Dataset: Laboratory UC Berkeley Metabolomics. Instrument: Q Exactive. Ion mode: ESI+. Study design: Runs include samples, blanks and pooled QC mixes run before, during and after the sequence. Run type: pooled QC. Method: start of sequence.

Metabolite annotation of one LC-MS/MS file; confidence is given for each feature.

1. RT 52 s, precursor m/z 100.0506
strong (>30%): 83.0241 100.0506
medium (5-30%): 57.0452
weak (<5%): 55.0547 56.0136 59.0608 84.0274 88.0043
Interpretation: C3H6N3O+; most likely C3H5N3O as [M+H]+. No structure assigned.
Peak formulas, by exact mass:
  56.0136: C2H2NO+
  57.0452: C2H5N2+
  83.0241: C3H3N2O+
  100.0506: C3H6N3O+ (precursor)

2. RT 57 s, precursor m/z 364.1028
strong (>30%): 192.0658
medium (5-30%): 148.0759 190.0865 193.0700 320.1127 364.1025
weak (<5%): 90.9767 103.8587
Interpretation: Formula only (level 4): ion C17H18NO8+; adduct uncertain.
Peak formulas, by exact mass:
  190.0865: C11H12NO2+
  192.0658: C10H10NO3+
  320.1127: C16H18NO6+
  364.1025: C17H18NO8+ (precursor)

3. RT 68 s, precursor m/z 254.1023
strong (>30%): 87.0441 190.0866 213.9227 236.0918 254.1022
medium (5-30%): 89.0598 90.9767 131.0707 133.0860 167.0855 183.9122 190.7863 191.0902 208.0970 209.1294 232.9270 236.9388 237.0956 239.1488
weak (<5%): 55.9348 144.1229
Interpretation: C12H16NO5+; most likely C12H15NO5 as [M+H]+. No structure assigned.
Peak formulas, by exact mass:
  87.0441: C4H7O2+
  89.0598: C4H9O2+
  131.0707: C6H11O3+
  133.0860: C6H13O3+
  190.0866: C11H12NO2+
  208.0970: C11H14NO3+
  236.0918: C12H14NO4+
  254.1022: C12H16NO5+ (precursor)

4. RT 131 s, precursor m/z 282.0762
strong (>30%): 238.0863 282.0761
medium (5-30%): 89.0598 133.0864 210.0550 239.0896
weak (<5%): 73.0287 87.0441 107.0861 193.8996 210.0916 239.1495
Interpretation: Best ion formula, uncertain: C16H12NO4+.
Peak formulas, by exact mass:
  73.0287: C3H5O2+
  210.0550: C13H8NO2+
  210.0916: C14H12NO+
  238.0863: C15H12NO2+
  282.0761: C16H12NO4+ (precursor)

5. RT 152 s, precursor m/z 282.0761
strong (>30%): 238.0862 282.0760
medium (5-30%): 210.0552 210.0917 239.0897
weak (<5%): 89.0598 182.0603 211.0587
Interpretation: C16H12NO4+; most likely C16H11NO4 as [M+H]+. No structure assigned.
Peak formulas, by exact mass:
  182.0603: C12H8NO+
  210.0552: C13H8NO2+
  210.0917: C14H12NO+
  238.0862: C15H12NO2+
  282.0760: C16H12NO4+ (precursor)

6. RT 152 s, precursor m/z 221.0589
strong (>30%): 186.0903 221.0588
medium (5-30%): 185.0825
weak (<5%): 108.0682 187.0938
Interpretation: C10H10ClN4+; most likely C10H9ClN4 as [M+H]+. No structure assigned.
Peak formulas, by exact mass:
  185.0825: C10H9N4+
  186.0903: C10H10N4+•
  221.0588: C10H10ClN4+ (precursor)
Structure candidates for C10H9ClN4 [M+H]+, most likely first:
  4-N-(6-chloropyridazin-3-yl)benzene-1,4-diamine, Nc1ccc(Nc2ccc(Cl)nn2)cc1 0.29
  4-N-(5-chloropyrimidin-2-yl)benzene-1,4-diamine, Nc1ccc(Nc2ncc(Cl)cn2)cc1 0.04
  Nc1ccc(Nc2nccc(Cl)n2)cc1 (in silico) 0.03
  not listed 0.64

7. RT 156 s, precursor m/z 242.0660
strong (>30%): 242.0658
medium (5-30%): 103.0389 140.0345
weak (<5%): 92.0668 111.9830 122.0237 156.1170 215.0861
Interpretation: C10H12NO6+; most likely C10H11NO6 as [M+H]+. No structure assigned.
Peak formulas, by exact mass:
  103.0389: C4H7O3+
  122.0237: C6H4NO2+
  140.0345: C6H6NO3+
  242.0658: C10H12NO6+ (precursor)

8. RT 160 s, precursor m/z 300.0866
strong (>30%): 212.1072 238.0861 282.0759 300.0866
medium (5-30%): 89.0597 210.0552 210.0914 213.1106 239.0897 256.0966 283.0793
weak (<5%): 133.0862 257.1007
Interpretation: C16H14NO5+; most likely C16H13NO5 as [M+H]+. No structure assigned.
Peak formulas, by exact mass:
  210.0552: C13H8NO2+
  210.0914: C14H12NO+
  212.1072: C14H14NO+
  238.0861: C15H12NO2+
  256.0966: C15H14NO3+
  282.0759: C16H12NO4+
  300.0866: C16H14NO5+ (precursor)
